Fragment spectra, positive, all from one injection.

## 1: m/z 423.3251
423.3243 (100) <C29H43O2+ precursor>
149.0963 (79) <C10H13O+>
175.1480 (62) <C13H19+>
187.1478 (55) <C14H19+>
201.1630 (53) <C15H21+>
95.0855 (52) <C7H11+>
121.1010 (52) <C9H13+>
145.1009 (45) <C11H13+>
119.0856 (44) <C9H11+>
107.0855 (41) <C8H11+>
173.1324 (40) <C13H17+>
233.1542 (37) <C15H21O2+>
159.1176 (36) <C12H15+>
109.1013 (36) <C8H13+>
161.1329 (36) <C12H17+>
189.1640 (35) <C14H21+>
147.1173 (34) <C11H15+>
149.1328 (33) <C11H17+>
203.1802 (33) <C15H23+>
177.1645 (32) <C13H21+>
135.1169 (30) <C10H15+>
81.0702 (29) <C6H9+>
163.1487 (26) <C12H19+>
133.1010 (26) <C10H13+>
123.1170 (23) <C9H15+>
105.0701 (14) <C8H9+>
215.1800 (14) <C16H23+>
185.1332 (14) <C14H17+>
83.0858 (13) <C6H11+>
171.1170 (12) <C13H15+>
69.0703 (11) <C5H9+>
93.0701 (11) <C7H9+>
213.1642 (11) <C16H21+>
199.1493 (9)
247.1695 (9) <C16H23O2+>
229.1962 (8)
Result: The ion is C29H43O2+. Retention 5.8 min.

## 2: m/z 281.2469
81.0701 (100) <C6H9+>
266.9981 (88)
109.0283 (78)
95.0860 (73) <C7H11+>
69.0702 (71) <C5H9+>
109.1013 (67) <C8H13+>
107.0858 (59) <C8H11+>
71.0862 (56) <C5H11+>
97.1010 (56) <C7H13+>
57.0700 (50) <C4H9+>
67.0546 (40) <C5H7+>
148.9698 (40)
Result: The ion is C18H33O2+. Retention 5.9 min.

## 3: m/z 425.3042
425.3037 (100) <C28H41O3+ precursor>
201.1269 (16) <C14H17O+>
219.1379 (9) <C14H19O2+>
159.1167 (9) <C12H15+>
161.1319 (8) <C12H17+>
95.0853 (8) <C7H11+>
107.0855 (7) <C8H11+>
109.1012 (4) <C8H13+>
135.1163 (4) <C10H15+>
215.1425 (4) <C15H19O+>
147.1168 (3) <C11H15+>
81.0697 (3) <C6H9+>
119.0852 (3) <C9H11+>
145.1008 (3) <C11H13+>
133.1005 (3) <C10H13+>
149.1329 (3) <C11H17+>
407.2937 (2) <C28H39O2+ loss of H2O>
121.1012 (2) <C9H13+>
173.1316 (2) <C13H17+>
135.0802 (2) <C9H11O+>
191.1443 (2)
149.0954 (2) <C10H13O+>
159.0799 (2) <C11H11O+>
114.0425 (2)
413.9785 (2)
67.0545 (2) <C5H7+>
97.1010 (2) <C7H13+>
109.9247 (2)
55.0547 (1) <C4H7+>
Result: The ion is C28H41O3+. Retention 5.9 min.

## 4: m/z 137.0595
137.0596 (100) <C8H9O2+ precursor>
109.0648 (18) <C7H9O+ loss of CO>
81.0699 (15) <C6H9+ loss of C2O2>
95.0854 (12)
67.0545 (7) <C5H7+ loss of C3H2O2>
79.0546 (6) <C6H7+ loss of C2H2O2>
91.0541 (5) <C7H7+ loss of CH2O2>
93.0700 (2) <C7H9+ loss of CO2>
109.1010 (2)
96.0442 (2)
88.9526 (2)
70.9422 (1)
98.8964 (1)
Result: The ion is C8H9O2+. Retention 6.0 min.

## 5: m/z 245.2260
245.2259 (100) <C18H29+ precursor>
133.1015 (40) <C10H13+>
161.1329 (31) <C12H17+ loss of C6H12>
119.0858 (24) <C9H11+>
81.0703 (22) <C6H9+>
105.0702 (21) <C8H9+>
147.1171 (20) <C11H15+ loss of C7H14>
175.1483 (17) <C13H19+ loss of C5H10>
91.0545 (12) <C7H7+>
93.0701 (12) <C7H9+>
95.0858 (11) <C7H11+>
163.1487 (11) <C12H19+ loss of C6H10>
149.1330 (10) <C11H17+ loss of C7H12>
121.1013 (9) <C9H13+>
135.1172 (9) <C10H15+>
107.0853 (6) <C8H11+>
189.1638 (6) <C14H21+ loss of C4H8>
109.1014 (6) <C8H13+>
199.1492 (6)
123.1169 (6) <C9H15+>
94.0289 (5)
172.0658 (5)
67.0546 (5) <C5H7+>
77.0072 (4)
129.8963 (4)
Result: The ion is C18H29+. Retention 6.0 min.

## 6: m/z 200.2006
200.2007 (100) <C12H26NO+ precursor>
74.0968 (20) <C4H12N+>
88.0757 (14) <C4H10NO+>
100.0757 (11) <C5H10NO+>
102.0911 (6) <C5H12NO+ loss of C7H14>
57.0704 (6) <C4H9+>
117.9592 (6)
157.1003 (5)
159.1168 (5)
95.0852 (4) <C7H11+>
81.0700 (4) <C6H9+>
145.1009 (4)
180.0885 (3)
97.1013 (3) <C7H13+>
174.8460 (3)
100.9310 (3)
Result: Likely formula C12H25NO ([M+H]+, ion C12H26NO+). Retention 6.0 min.
Ranked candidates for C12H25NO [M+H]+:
  N,N-diethyloctanamide, CCCCCCCC(=O)N(CC)CC: 0.22
  Dodecanamide, CCCCCCCCCCCC(N)=O: 0.16
  none of these: 0.62

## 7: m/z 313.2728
83.0856 (100) <C6H11+>
69.0702 (98) <C5H9+>
97.1012 (87) <C7H13+>
95.0855 (78) <C7H11+>
81.0700 (70) <C6H9+>
109.1010 (54) <C8H13+>
121.1012 (50) <C9H13+>
263.2347 (46)
245.2266 (41) <C18H29+ loss of CH8O3>
107.0854 (36) <C8H11+>
67.0546 (36) <C5H7+>
93.0701 (36) <C7H9+>
55.0547 (36) <C4H7+>
111.1170 (35) <C8H15+>
135.1170 (34) <C10H15+>
149.1325 (34) <C11H17+>
123.1169 (33) <C9H15+>
133.1011 (31) <C10H13+>
57.0704 (30) <C4H9+>
163.1483 (29) <C12H19+>
248.8999 (29)
119.0859 (23) <C9H11+>
147.1166 (15) <C11H15+>
161.1331 (14) <C12H17+>
151.1114 (14) <C10H15O+>
281.2496 (13)
175.1481 (12)
97.0647 (10) <C6H9O+>
153.1278 (9) <C10H17O+>
174.8992 (9)
111.0801 (8) <C7H11O+>
193.1576 (8)
84.9597 (8)
85.1013 (7) <C6H13+>
105.0702 (7) <C8H9+>
139.1116 (7) <C9H15O+>
Result: The ion is C19H37O3+. Retention 6.0 min.

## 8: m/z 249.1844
249.1848 (100) <C16H25O2+ precursor>
121.1013 (83) <C9H13+>
93.0697 (47) <C7H9+>
107.0854 (35) <C8H11+>
135.1167 (35) <C10H15+>
95.0852 (34) <C7H11+>
67.0545 (32) <C5H7+>
79.0544 (32) <C6H7+>
81.0700 (30) <C6H9+>
119.0854 (27) <C9H11+>
137.0961 (27) <C9H13O+>
133.1014 (26) <C10H13+>
231.1746 (12) <C16H23O+ loss of H2O>
83.0857 (12) <C6H11+>
123.0801 (11) <C8H11O+>
203.1788 (10) <C15H23+ loss of CH2O2>
97.0647 (10) <C6H9O+>
151.1116 (10) <C10H15O+ loss of C6H10O>
147.1167 (10) <C11H15+>
213.1630 (9) <C16H21+ loss of 2 H2O>
149.0974 (7)
131.0850 (7) <C10H11+>
244.0998 (6)
69.0702 (6) <C5H9+>
56.0030 (5)
59.9431 (5)
Result: The ion is C16H25O2+. Retention 6.1 min.

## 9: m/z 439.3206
439.3197 (100) <C29H43O3+ precursor>
233.1536 (71)
185.1324 (68) <C14H17+>
231.1378 (62) <C15H19O2+>
187.1479 (60) <C14H19+>
145.1008 (55) <C11H13+>
161.1322 (51) <C12H17+>
175.1483 (48) <C13H19+>
95.0854 (48) <C7H11+>
173.1324 (42) <C13H17+>
107.0856 (40) <C8H11+>
119.0853 (38) <C9H11+>
121.1010 (38) <C9H13+>
199.1474 (37) <C15H19+>
201.1631 (35) <C15H21+>
189.1646 (34) <C14H21+>
159.1167 (34) <C12H15+>
133.1007 (32) <C10H13+>
109.1011 (32) <C8H13+>
147.1167 (32) <C11H15+>
421.3100 (30) <C29H41O2+ loss of H2O>
193.1583 (28)
81.0701 (27) <C6H9+>
245.1535 (22) <C16H21O2+>
105.0700 (21) <C8H9+>
149.1322 (18) <C11H17+>
135.1171 (12) <C10H15+>
227.1794 (12)
93.0700 (12) <C7H9+>
177.1637 (12) <C13H21+>
393.3158 (11) <C28H41O+ loss of CH2O2>
163.1479 (11) <C12H19+>
273.1850 (10) <C18H25O2+>
157.1009 (10) <C12H13+>
203.1435 (9)
207.1380 (9)
Result: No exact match. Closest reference: 3-Hydroxy-11-ursen-28,13-olide, CC1CCC23CCC4(C)C5(C)CCC6C(C)(C)C(O)CCC6(C)C5C=CC4(OC2=O)C3C1C ([M+H]+ 455.3520), shifted by -16.0313 (-CH4). Likely C29H42O3, observed as [M+H]+. The scaffold is a hypothesis. Retention 6.1 min.

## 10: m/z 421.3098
421.3092 (100) <C29H41O2+ precursor>
187.1487 (58) <C14H19+>
185.1318 (51) <C14H17+>
145.1013 (38) <C11H13+>
121.1012 (38) <C9H13+>
189.1637 (38) <C14H21+>
175.1482 (31) <C13H19+>
173.1325 (31) <C13H17+>
161.1324 (30) <C12H17+>
95.0856 (30) <C7H11+>
199.1479 (28) <C15H19+>
133.1010 (25) <C10H13+>
147.1166 (25) <C11H15+>
119.0856 (24) <C9H11+>
231.1381 (24) <C15H19O2+>
107.0855 (23) <C8H11+>
201.1633 (22) <C15H21+>
109.1012 (21) <C8H13+>
163.1477 (21) <C12H19+>
229.1219 (13) <C15H17O2+>
177.1634 (13) <C13H21+>
233.1530 (13) <C15H21O2+>
149.1327 (12) <C11H17+>
159.1168 (12) <C12H15+>
171.1169 (12) <C13H15+>
105.0697 (12) <C8H9+>
135.1169 (12) <C10H15+>
93.0700 (11) <C7H9+>
81.0701 (11) <C6H9+>
215.1796 (9) <C16H23+>
201.1268 (9) <C14H17O+>
375.3047 (9) <C28H39+ loss of CH2O2>
219.1383 (8) <C14H19O2+>
325.2165 (7) <C22H29O2+ loss of C7H12>
227.1800 (7) <C17H23+>
213.1640 (7) <C16H21+>
Result: The ion is C29H41O2+. Retention 6.1 min.

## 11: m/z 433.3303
255.2103 (100) <C19H27+>
273.2204 (92) <C19H29O+>
415.3218 (39) <C27H43O3+ loss of H2O>
147.1165 (11) <C11H15+>
173.1325 (10) <C13H17+>
243.0124 (7)
71.0494 (6) <C4H7O+>
161.1328 (6) <C12H17+>
95.0853 (6) <C7H11+>
137.0236 (6) <C7H5O3+>
82.0253 (5)
Result: The ion is C27H45O4+. Retention 6.1 min.

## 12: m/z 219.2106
219.2103 (100) <C16H27+ precursor>
121.1012 (60) <C9H13+ loss of C7H14>
135.1162 (53) <C10H15+ loss of C6H12>
149.1324 (49) <C11H17+ loss of C5H10>
95.0855 (48) <C7H11+>
93.0698 (47) <C7H9+>
107.0854 (41) <C8H11+>
81.0699 (33) <C6H9+>
163.1482 (29) <C12H19+ loss of C4H8>
137.1325 (15) <C10H17+ loss of C6H10>
109.1012 (15) <C8H13+>
201.1634 (13)
79.0543 (13) <C6H7+>
154.9742 (12)
67.0545 (9) <C5H7+>
69.0702 (9) <C5H9+>
91.0532 (7) <C7H7+>
50.0283 (7)
55.0547 (7) <C4H7+>
Result: The ion is C16H27+. Retention 6.2 min.

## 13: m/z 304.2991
304.2990 (100) <C21H38N+ precursor>
91.0542 (53) <C7H7+>
212.2370 (25) <C14H30N+ loss of C7H8>
58.0656 (17) <C3H8N+>
84.9597 (2)
Result: [M]+ of C21H38N: Benzododecinium, CCCCCCCCCCCC[N+](C)(C)Cc1ccccc1, or an isomer much like it. Retention 6.3 min.
Ranked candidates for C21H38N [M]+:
  Benzododecinium, CCCCCCCCCCCC[N+](C)(C)Cc1ccccc1: 0.97
  none of these: 0.03

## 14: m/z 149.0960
149.0961 (100) <C10H13O+ precursor>
93.0699 (32) <C7H9+ loss of C3H4O>
107.0854 (22) <C8H11+ loss of C2H2O>
121.1011 (22) <C9H13+ loss of CO>
91.0541 (7) <C7H7+ loss of C3H6O>
130.0293 (7)
81.0700 (7) <C6H9+ loss of C4H4O>
79.0544 (6) <C6H7+ loss of C4H6O>
121.0280 (4)
105.0334 (4) <C7H5O+ loss of C3H8>
102.8488 (3)
73.0714 (3)
94.8694 (3)
74.9347 (3)
65.9444 (3)
58.9096 (3)
Result: The ion is C10H13O+. Retention 6.3 min.

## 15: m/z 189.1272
189.1272 (100) <C13H17O+ precursor>
133.1011 (17) <C10H13+ loss of C3H4O>
174.1036 (17) <C12H14O+•>
119.0856 (9) <C9H11+ loss of C4H6O>
81.0700 (8) <C6H9+>
147.1163 (7) <C11H15+ loss of C2H2O>
95.0854 (6) <C7H11+ loss of C6H6O>
105.0702 (6) <C8H9+ loss of C5H8O>
149.0240 (4)
175.9496 (4)
50.0682 (3)
Result: The ion is C13H17O+. Retention 6.3 min.

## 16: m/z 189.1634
189.1637 (100) <C14H21+ precursor>
133.1014 (41) <C10H13+ loss of C4H8>
119.0856 (36) <C9H11+ loss of C5H10>
147.1161 (33) <C11H15+ loss of C3H6>
174.1035 (24)
95.0852 (21) <C7H11+ loss of C7H10>
105.0700 (21) <C8H9+ loss of C6H12>
161.1319 (9) <C12H17+ loss of C2H4>
148.0866 (7)
91.0540 (7) <C7H7+ loss of C7H14>
81.0701 (5) <C6H9+>
171.1147 (5)
107.0854 (4) <C8H11+ loss of C6H10>
90.0157 (4)
Result: The ion is C14H21+. Retention 6.4 min.

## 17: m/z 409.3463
409.3464 (100) <C29H45O+ precursor>
95.0852 (49) <C7H11+>
121.1011 (48) <C9H13+>
119.0855 (34) <C9H11+>
175.1487 (29) <C13H19+>
81.0701 (28) <C6H9+>
187.1483 (28) <C14H19+>
201.1637 (17) <C15H21+>
109.1014 (17) <C8H13+>
161.1323 (17) <C12H17+>
149.1328 (16) <C11H17+>
159.1171 (16) <C12H15+>
107.0857 (16) <C8H11+>
135.1166 (16) <C10H15+>
147.1165 (15) <C11H15+>
215.1794 (15) <C16H23+>
133.1015 (14) <C10H13+>
173.1325 (14) <C13H17+>
177.1635 (14) <C13H21+>
131.0857 (13) <C10H11+>
189.1637 (12) <C14H21+>
93.0697 (10) <C7H9+>
123.1168 (9) <C9H15+>
91.9139 (9)
203.1805 (9)
145.1014 (9) <C11H13+>
105.0698 (9) <C8H9+>
332.7895 (7)
97.0649 (7) <C6H9O+>
74.8884 (7)
60.9949 (6)
Result: The ion is C29H45O+. Retention 6.4 min.

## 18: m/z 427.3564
201.1637 (100) <C15H21+>
95.0857 (93) <C7H11+>
109.1014 (68) <C8H13+>
159.1167 (61) <C12H15+>
133.1011 (60) <C10H13+>
149.0959 (53) <C10H13O+>
121.1012 (36) <C9H13+>
147.1168 (35) <C11H15+>
135.1167 (35) <C10H15+>
217.1589 (34) <C15H21O+>
81.0697 (33) <C6H9+>
105.0698 (32) <C8H9+>
175.1483 (31) <C13H19+>
119.0854 (31) <C9H11+>
161.1326 (30) <C12H17+>
149.1326 (30) <C11H17+>
219.1738 (30) <C15H23O+>
145.1017 (28) <C11H13+>
107.0853 (28) <C8H11+>
189.1631 (25) <C14H21+>
409.3477 (23) <C29H45O+ loss of H2O>
123.1163 (23) <C9H15+>
229.8005 (22)
173.1332 (21) <C13H17+>
193.1601 (20)
203.1424 (19) <C14H19O+>
163.1480 (18) <C12H19+>
203.1798 (18) <C15H23+>
215.1787 (18) <C16H23+>
83.0862 (18) <C6H11+>
410.8856 (16)
193.0484 (15)
177.8351 (15)
163.9426 (14)
Result: The ion is C29H47O2+. Class: Prenol lipids. Retention 6.5 min.

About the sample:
Species: Mus musculus
Instrument: Q Exactive
Preparation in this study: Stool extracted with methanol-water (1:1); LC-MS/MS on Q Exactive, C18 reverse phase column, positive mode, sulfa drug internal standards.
Sample: material: stool; time: post stress; method: C18 reverse phase, positive mode, Q Exactive; sleep: sleep deprivation; extract: methanol-water (1:1); treatment: BBS (control); latitude and longitude as deposited: 42.06 N, 87.67 W; strain: C57BL/6N
Project: ONR Primary - Stool
